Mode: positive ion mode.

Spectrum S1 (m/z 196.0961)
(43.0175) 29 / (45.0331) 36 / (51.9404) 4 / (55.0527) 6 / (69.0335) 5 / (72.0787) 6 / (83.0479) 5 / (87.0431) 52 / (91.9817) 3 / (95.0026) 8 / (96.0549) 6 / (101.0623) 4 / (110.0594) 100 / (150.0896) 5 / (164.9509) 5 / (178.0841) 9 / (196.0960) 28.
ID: The ion is C10H14NO3+. Estimated probability 1.00. Observed at 1.5 min.
Peak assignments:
- 43.0175 = C2H3O+
- 45.0331 = C2H5O+
- 69.0335 = C4H5O+
- 83.0479 = C5H7O+
- 87.0431 = C4H7O2+
- 110.0594 = C6H8NO+
- 196.0960 = precursor

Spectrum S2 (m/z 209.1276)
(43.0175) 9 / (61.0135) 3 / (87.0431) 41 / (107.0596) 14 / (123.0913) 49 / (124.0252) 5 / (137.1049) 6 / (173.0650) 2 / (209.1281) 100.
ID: The ion is C11H17N2O2+. Estimated probability 0.99. Observed at 1.5 min.
Peak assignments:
- 43.0175 = C2H3O+
- 87.0431 = C4H7O2+
- 107.0596 = C6H7N2+
- 123.0913 = C7H11N2+
- 209.1281 = precursor
Chance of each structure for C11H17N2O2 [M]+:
- CC(=O)OCC[n+]1ccc(N(C)C)cc1 (in silico): 0.13
- CN(C)c1cc[n+](CCCC(=O)O)cc1 (in silico): 0.03
- something else: 0.84

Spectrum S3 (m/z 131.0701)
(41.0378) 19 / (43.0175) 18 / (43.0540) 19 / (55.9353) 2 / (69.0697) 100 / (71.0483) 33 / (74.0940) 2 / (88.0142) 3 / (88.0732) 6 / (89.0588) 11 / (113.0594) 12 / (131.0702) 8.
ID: Putatively Mevalolactone (C6H10O3, [M+H]+): C1(=O)CC(C)(O)CCO1. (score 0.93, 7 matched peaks). Observed at 1.5 min.
Peak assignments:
- 41.0378 = C3H5+
- 43.0175 = C2H3O+
- 43.0540 = C3H7+
- 69.0697 = C5H9+
- 71.0483 = C4H7O+
- 89.0588 = C4H9O2+
- 113.0594 = C6H9O2+
- 131.0702 = precursor

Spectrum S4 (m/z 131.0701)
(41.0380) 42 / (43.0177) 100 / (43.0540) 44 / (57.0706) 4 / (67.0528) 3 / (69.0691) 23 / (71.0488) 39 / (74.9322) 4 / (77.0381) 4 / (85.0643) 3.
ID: Putatively Mevalolactone (C6H10O3, [M+H]+): CC1(O)CCOC(=O)C1. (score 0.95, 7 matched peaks). Observed at 1.5 min.
Peak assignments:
- 41.0380 = C3H5+
- 43.0177 = C2H3O+
- 43.0540 = C3H7+
- 57.0706 = C4H9+
- 69.0691 = C5H9+
- 71.0488 = C4H7O+

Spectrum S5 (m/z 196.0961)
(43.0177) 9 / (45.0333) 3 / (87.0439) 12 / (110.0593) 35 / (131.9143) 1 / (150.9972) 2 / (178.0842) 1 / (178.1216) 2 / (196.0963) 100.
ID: The ion is C10H14NO3+. Estimated probability 1.00. Observed at 1.5 min.
Peak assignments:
- 43.0177 = C2H3O+
- 45.0333 = C2H5O+
- 87.0439 = C4H7O2+
- 110.0593 = C6H8NO+
- 196.0963 = precursor

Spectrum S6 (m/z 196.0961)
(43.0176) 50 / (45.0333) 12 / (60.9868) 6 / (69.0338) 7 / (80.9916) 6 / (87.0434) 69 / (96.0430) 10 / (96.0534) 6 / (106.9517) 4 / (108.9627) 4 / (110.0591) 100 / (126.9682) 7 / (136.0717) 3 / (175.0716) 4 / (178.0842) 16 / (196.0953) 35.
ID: The ion is C10H14NO3+. Estimated probability 1.00. Observed at 1.5 min.
Peak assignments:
- 43.0176 = C2H3O+
- 45.0333 = C2H5O+
- 69.0338 = C4H5O+
- 87.0434 = C4H7O2+
- 96.0430 = C5H6NO+
- 110.0591 = C6H8NO+
- 196.0953 = precursor

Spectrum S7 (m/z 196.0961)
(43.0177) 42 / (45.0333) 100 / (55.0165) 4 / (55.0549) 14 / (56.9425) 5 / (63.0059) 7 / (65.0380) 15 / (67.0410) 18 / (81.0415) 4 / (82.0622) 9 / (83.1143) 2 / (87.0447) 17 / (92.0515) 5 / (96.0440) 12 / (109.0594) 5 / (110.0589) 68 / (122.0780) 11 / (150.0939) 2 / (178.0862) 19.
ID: The ion is C10H14NO3+. Estimated probability 0.99. Observed at 1.5 min.
Peak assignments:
- 43.0177 = C2H3O+
- 45.0333 = C2H5O+
- 55.0549 = C4H7+
- 65.0380 = C5H5+
- 87.0447 = C4H7O2+
- 96.0440 = C5H6NO+
- 110.0589 = C6H8NO+
- 178.0862 = C10H12NO2+

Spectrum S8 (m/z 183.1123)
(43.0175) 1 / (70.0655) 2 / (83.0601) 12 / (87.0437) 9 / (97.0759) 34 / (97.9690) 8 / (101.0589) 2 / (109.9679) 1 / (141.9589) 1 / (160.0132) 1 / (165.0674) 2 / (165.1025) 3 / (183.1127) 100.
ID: Ion formula probably C9H15N2O2+. Estimated probability 0.66. Observed at 1.5 min.
Peak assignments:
- 43.0175 = C2H3O+
- 70.0655 = C4H8N+
- 83.0601 = C4H7N2+
- 87.0437 = C4H7O2+
- 97.0759 = C5H9N2+
- 101.0589 = C5H9O2+
- 165.1025 = C9H13N2O+
- 183.1127 = precursor
Chance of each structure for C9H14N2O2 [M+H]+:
- 4-(4,5-dimethylimidazol-1-yl)butanoic acid, Cc1ncn(CCCC(=O)O)c1C: 0.13
- something else: 0.87

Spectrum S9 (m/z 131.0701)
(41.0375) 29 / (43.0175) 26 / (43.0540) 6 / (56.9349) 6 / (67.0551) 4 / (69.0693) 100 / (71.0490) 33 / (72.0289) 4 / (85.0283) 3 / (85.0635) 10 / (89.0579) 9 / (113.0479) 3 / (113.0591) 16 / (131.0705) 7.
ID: [M+H]+ of Mevalolactone (C6H10O3); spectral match. CC1(O)CCOC(=O)C1. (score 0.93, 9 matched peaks). Observed at 1.5 min.
Peak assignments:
- 41.0375 = C3H5+
- 43.0175 = C2H3O+
- 43.0540 = C3H7+
- 67.0551 = C5H7+
- 69.0693 = C5H9+
- 71.0490 = C4H7O+
- 85.0283 = C4H5O2+
- 85.0635 = C5H9O+
- 113.0591 = C6H9O2+
- 131.0705 = precursor

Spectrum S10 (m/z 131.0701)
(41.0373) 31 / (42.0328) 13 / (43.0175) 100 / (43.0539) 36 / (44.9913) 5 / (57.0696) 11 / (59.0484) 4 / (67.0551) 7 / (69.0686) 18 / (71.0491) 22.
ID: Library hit: Mevalolactone; C6H10O3; [M+H]+; CC1(O)CCOC(=O)C1. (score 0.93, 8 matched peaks). Observed at 1.5 min.
Peak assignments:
- 43.0175 = C2H3O+
- 43.0539 = C3H7+
- 57.0696 = C4H9+
- 59.0484 = C3H7O+
- 67.0551 = C5H7+
- 71.0491 = C4H7O+

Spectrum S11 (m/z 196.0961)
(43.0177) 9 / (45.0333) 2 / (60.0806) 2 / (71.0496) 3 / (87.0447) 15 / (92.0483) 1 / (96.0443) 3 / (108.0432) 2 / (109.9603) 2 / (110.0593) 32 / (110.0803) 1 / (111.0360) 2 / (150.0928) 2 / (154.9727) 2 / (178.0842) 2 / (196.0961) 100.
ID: The ion is C10H14NO3+. Estimated probability 1.00. Observed at 1.5 min.
Peak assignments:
- 43.0177 = C2H3O+
- 45.0333 = C2H5O+
- 60.0806 = C3H10N+
- 71.0496 = C4H7O+
- 87.0447 = C4H7O2+
- 96.0443 = C5H6NO+
- 108.0432 = C6H6NO+
- 110.0593 = C6H8NO+
- 196.0961 = precursor

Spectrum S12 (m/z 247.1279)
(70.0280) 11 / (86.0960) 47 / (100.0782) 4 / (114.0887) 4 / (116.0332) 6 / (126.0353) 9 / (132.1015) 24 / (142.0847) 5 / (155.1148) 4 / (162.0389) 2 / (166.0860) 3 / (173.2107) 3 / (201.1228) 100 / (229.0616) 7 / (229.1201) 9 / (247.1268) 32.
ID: Likely formula C10H18N2O5 ([M+H]+, ion C10H19N2O5+). Estimated probability 0.96. Observed at 1.6 min.
Peak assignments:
- 70.0280 = C3H4NO+
- 86.0960 = C5H12N+
- 116.0332 = C4H6NO3+
- 132.1015 = C6H14NO2+
- 201.1228 = C9H17N2O3+
- 247.1268 = precursor
Chance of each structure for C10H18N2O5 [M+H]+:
- beta-Aspartylleucine, CC(C)CC(NC(=O)CC(N)C(=O)O)C(=O)O: 0.43
- Asp-Ile, CCC(C)C(NC(=O)C(N)CC(=O)O)C(=O)O: 0.03
- something else: 0.54

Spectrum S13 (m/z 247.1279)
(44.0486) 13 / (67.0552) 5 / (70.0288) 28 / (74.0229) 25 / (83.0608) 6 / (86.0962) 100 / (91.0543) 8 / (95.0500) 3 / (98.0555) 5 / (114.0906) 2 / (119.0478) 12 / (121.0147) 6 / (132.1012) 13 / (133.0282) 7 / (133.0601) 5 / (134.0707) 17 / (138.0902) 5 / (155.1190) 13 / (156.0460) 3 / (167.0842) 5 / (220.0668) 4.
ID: Likely formula C10H18N2O5 ([M+H]+, ion C10H19N2O5+). Estimated probability 0.95. Observed at 1.6 min.
Peak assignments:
- 44.0486 = C2H6N+
- 70.0288 = C3H4NO+
- 74.0229 = C2H4NO2+
- 83.0608 = C4H7N2+
- 86.0962 = C5H12N+
- 91.0543 = C7H7+
- 119.0478 = C8H7O+
- 132.1012 = C6H14NO2+
- 133.0282 = C8H5O2+
- 133.0601 = C4H9N2O3+
- 138.0902 = C8H12NO+
Chance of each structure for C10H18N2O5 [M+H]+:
- beta-Aspartylleucine, CC(C)CC(NC(=O)CC(N)C(=O)O)C(=O)O: 0.50
- something else: 0.50

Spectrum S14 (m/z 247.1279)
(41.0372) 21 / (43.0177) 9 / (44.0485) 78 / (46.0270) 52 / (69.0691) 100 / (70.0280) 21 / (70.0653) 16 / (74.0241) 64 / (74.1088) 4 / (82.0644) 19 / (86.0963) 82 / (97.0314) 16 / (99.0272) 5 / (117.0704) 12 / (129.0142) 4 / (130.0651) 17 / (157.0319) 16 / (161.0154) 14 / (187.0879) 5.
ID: Likely formula C10H18N2O5 ([M+H]+, ion C10H19N2O5+). Estimated probability 0.95. Observed at 1.6 min.
Peak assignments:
- 43.0177 = C2H3O+
- 44.0485 = C2H6N+
- 69.0691 = C5H9+
- 70.0280 = C3H4NO+
- 70.0653 = C4H8N+
- 74.0241 = C2H4NO2+
- 82.0644 = C5H8N+
- 86.0963 = C5H12N+
- 117.0704 = C9H9+
- 130.0651 = C9H8N+
Chance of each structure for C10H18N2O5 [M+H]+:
- beta-Aspartylleucine, CC(C)CC(NC(=O)CC(N)C(=O)O)C(=O)O: 0.38
- Leu-Asp, CC(C)CC(N)C(=O)NC(CC(=O)O)C(=O)O: 0.04
- something else: 0.58

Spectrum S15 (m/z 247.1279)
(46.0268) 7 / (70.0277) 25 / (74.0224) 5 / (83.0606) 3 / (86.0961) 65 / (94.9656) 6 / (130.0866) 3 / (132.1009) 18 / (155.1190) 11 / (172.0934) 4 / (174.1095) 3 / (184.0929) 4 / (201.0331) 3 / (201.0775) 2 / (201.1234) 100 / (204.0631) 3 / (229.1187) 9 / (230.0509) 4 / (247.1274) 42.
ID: Likely formula C10H18N2O5 ([M+H]+, ion C10H19N2O5+). Estimated probability 0.97. Observed at 1.6 min.
Peak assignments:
- 70.0277 = C3H4NO+
- 74.0224 = C2H4NO2+
- 86.0961 = C5H12N+
- 132.1009 = C6H14NO2+
- 201.1234 = C9H17N2O3+
- 229.1187 = C10H17N2O4+
- 247.1274 = precursor
Chance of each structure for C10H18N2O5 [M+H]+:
- beta-Aspartylleucine, CC(C)CC(NC(=O)CC(N)C(=O)O)C(=O)O: 0.43
- Asp-Ile, CCC(C)C(NC(=O)C(N)CC(=O)O)C(=O)O: 0.03
- something else: 0.54

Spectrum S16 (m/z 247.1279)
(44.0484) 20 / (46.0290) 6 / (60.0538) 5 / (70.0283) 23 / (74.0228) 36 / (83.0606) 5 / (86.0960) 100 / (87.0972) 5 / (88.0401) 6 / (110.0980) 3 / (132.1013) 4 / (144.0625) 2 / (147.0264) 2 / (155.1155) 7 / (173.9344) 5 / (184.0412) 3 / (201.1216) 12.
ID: Likely formula C10H18N2O5 ([M+H]+, ion C10H19N2O5+). Estimated probability 0.98. Observed at 1.6 min.
Peak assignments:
- 44.0484 = C2H6N+
- 46.0290 = CH4NO+
- 70.0283 = C3H4NO+
- 74.0228 = C2H4NO2+
- 83.0606 = C4H7N2+
- 86.0960 = C5H12N+
- 88.0401 = C3H6NO2+
- 201.1216 = C9H17N2O3+
Chance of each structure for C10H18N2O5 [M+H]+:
- beta-Aspartylleucine, CC(C)CC(NC(=O)CC(N)C(=O)O)C(=O)O: 0.50
- something else: 0.50

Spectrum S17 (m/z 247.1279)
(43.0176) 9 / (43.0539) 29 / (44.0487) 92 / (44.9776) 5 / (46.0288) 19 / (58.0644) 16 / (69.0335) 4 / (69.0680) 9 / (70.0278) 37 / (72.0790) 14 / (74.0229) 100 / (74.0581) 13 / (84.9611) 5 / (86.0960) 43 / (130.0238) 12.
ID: Likely formula C10H18N2O5 ([M+H]+, ion C10H19N2O5+). Class: Carboxylic acids and derivatives. Estimated probability 0.98. Observed at 1.6 min.
Peak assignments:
- 43.0176 = C2H3O+
- 43.0539 = C3H7+
- 44.0487 = C2H6N+
- 46.0288 = CH4NO+
- 58.0644 = C3H8N+
- 69.0335 = C4H5O+
- 70.0278 = C3H4NO+
- 74.0229 = C2H4NO2+
- 86.0960 = C5H12N+
Chance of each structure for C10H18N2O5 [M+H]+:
- beta-Aspartylleucine, CC(C)CC(NC(=O)CC(N)C(=O)O)C(=O)O: 0.38
- Leu-Asp, CC(C)CC(N)C(=O)NC(CC(=O)O)C(=O)O: 0.04
- something else: 0.58

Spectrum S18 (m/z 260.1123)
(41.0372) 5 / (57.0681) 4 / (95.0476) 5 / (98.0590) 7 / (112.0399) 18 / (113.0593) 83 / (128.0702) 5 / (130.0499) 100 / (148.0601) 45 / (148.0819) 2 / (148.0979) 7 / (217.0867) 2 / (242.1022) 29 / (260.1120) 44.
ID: Likely formula C11H17NO6 ([M+H]+, ion C11H18NO6+). Estimated probability 0.81. Observed at 1.6 min.
Peak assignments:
- 98.0590 = C5H8NO+
- 112.0399 = C5H6NO2+
- 113.0593 = C6H9O2+
- 128.0702 = C6H10NO2+
- 130.0499 = C5H8NO3+
- 148.0601 = C5H10NO4+
- 242.1022 = C11H16NO5+
- 260.1120 = precursor

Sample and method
Species: Penicillium atrosanguineum
MS platform: 6545 Q-TOF LC/MS
Preparation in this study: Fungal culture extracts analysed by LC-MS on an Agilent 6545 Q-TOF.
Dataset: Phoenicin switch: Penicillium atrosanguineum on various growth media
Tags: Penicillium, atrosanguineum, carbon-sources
